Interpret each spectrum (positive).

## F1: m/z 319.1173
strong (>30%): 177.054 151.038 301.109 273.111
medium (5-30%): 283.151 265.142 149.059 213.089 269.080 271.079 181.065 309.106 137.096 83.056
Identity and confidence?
C17H19O6+; most likely C17H18O6 as [M+H]+. No structure assigned. (p = 0.77). RT 3.0 min.
Fragment ions: 137.096 C9H13O+ loss of C8H6O5; 149.059 C9H9O2+ loss of C8H10O4; 151.038 C8H7O3+ loss of C9H12O3; 177.054 C10H9O3+ loss of C7H10O3; 181.065 C13H9O+ loss of C4H10O5; 213.089 C14H13O2+ loss of C3H6O4; 269.080 C16H13O4+ loss of CH6O2; 273.111 C16H17O4+ loss of CH2O2; 301.109 C17H17O5+ loss of H2O
Candidates for C17H18O6 [M+H]+, with the chance of each: COc1cc(C(=O)C(CO)c2ccc(O)c(OC)c2)ccc1O 0.18; COc1ccc(C2CC(=O)C3=C(CC(=O)C(C)C3O)O2)cc1O 0.10; COc1ccc(O)c(C(=O)C(CO)c2ccc(OC)c(O)c2)c1 0.04; COc1cc(C(CO)C(=O)c2cccc(O)c2OC)ccc1O 0.04; something else 0.64

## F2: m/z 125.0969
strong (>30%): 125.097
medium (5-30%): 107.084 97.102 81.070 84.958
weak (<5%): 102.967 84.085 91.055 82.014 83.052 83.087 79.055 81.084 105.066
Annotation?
Ion formula C8H13O+; adduct and structure open. May be an in-source fragment. (p = 1.00). RT 2.8 min.
Fragment ions: 79.055 C6H7+ loss of C2H6O; 81.070 C6H9+ loss of C2H4O; 83.087 C6H11+ loss of C2H2O; 91.055 C7H7+ loss of CH6O; 97.102 C7H13+ loss of CO; 107.084 C8H11+ loss of H2O; 125.097 C8H13O+ (precursor)

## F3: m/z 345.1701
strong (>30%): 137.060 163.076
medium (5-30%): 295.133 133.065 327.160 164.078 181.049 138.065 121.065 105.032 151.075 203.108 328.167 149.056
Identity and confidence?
Ion formula C20H25O5+; adduct and structure open. (p = 1.00). RT 3.0 min.
Fragment ions: 121.065 C8H9O+; 133.065 C9H9O+; 137.060 C8H9O2+; 151.075 C9H11O2+ loss of C11H14O3; 163.076 C10H11O2+ loss of C10H14O3; 181.049 C9H9O4+ loss of C11H16O; 203.108 C13H15O2+ loss of C7H10O3; 295.133 C19H19O3+ loss of CH6O2; 327.160 C20H23O4+ loss of H2O

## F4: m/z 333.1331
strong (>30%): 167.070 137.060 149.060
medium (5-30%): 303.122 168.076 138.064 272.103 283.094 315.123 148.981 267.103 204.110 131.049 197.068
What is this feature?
Ion formula C18H21O6+; adduct and structure open. (p = 1.00). RT 2.3 min.
Fragment ions: 131.049 C9H7O+; 137.060 C8H9O2+ loss of C10H12O4; 149.060 C9H9O2+ loss of C9H12O4; 167.070 C9H11O3+ loss of C9H10O3; 267.103 C17H15O3+ loss of CH6O3; 283.094 C17H15O4+ loss of CH6O2; 303.122 C17H19O5+ loss of CH2O; 315.123 C18H19O5+ loss of H2O

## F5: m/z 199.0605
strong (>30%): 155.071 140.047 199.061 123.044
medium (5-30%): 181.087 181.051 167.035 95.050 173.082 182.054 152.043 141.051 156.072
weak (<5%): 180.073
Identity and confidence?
Formula C9H10O5, ion [M+H]+. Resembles Syringic acid (COc1cc(C(=O)O)cc(OC)c1O) but not peak for peak; possibly an isomer. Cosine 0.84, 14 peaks. RT 2.4 min.
Fragment ions: 95.050 C6H7O+ loss of C3H4O4; 123.044 C7H7O2+ loss of C2H4O3; 155.071 C8H11O3+ loss of CO2; 167.035 C8H7O4+ loss of CH4O; 181.051 C9H9O4+ loss of H2O; 199.061 C9H11O5+ (precursor)

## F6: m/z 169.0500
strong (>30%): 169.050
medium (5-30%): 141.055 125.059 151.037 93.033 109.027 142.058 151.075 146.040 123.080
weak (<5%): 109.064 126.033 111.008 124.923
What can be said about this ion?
Ion formula C8H9O4+; adduct and structure open. (p = 0.95). RT 2.1 min.
Fragment ions: 93.033 C6H5O+ loss of C2H4O3; 109.027 C6H5O2+ loss of C2H4O2; 111.008 C5H3O3+ loss of C3H6O; 125.059 C7H9O2+ loss of CO2; 141.055 C7H9O3+ loss of CO; 169.050 C8H9O4+ (precursor)

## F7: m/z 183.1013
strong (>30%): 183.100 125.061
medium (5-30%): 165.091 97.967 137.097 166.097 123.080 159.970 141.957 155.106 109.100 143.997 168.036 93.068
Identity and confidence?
Ion formula C10H15O3+; adduct and structure open. (p = 0.97). RT 2.0 min.
Fragment ions: 109.100 C8H13+ loss of C2H2O3; 123.080 C8H11O+ loss of C2H4O2; 125.061 C7H9O2+ loss of C3H6O; 137.097 C9H13O+ loss of CH2O2; 155.106 C9H15O2+ loss of CO; 165.091 C10H13O2+ loss of H2O; 183.100 C10H15O3+ (precursor)

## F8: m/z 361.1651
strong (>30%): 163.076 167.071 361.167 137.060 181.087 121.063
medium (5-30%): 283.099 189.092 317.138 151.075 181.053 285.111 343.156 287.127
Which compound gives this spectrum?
Ion formula C20H25O6+; adduct and structure open. (p = 1.00). RT 3.0 min.
Fragment ions: 121.063 C8H9O+; 137.060 C8H9O2+; 151.075 C9H11O2+; 163.076 C10H11O2+ loss of C10H14O4; 167.071 C9H11O3+ loss of C11H14O3; 181.087 C10H13O3+ loss of C10H12O3; 189.092 C12H13O2+ loss of C8H12O4; 283.099 C17H15O4+ loss of C3H10O2; 285.111 C17H17O4+ loss of C3H8O2; 287.127 C17H19O4+ loss of C3H6O2; 317.138 C18H21O5+ loss of C2H4O; 343.156 C20H23O5+ loss of H2O; 361.167 C20H25O6+ (precursor)

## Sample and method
Organism: Homo sapiens
Acquired on: maXis (Bruker Daltonics maXis series)
Preparation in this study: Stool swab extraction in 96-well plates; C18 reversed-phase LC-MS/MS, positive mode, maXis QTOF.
Run details: material: human stool
Study: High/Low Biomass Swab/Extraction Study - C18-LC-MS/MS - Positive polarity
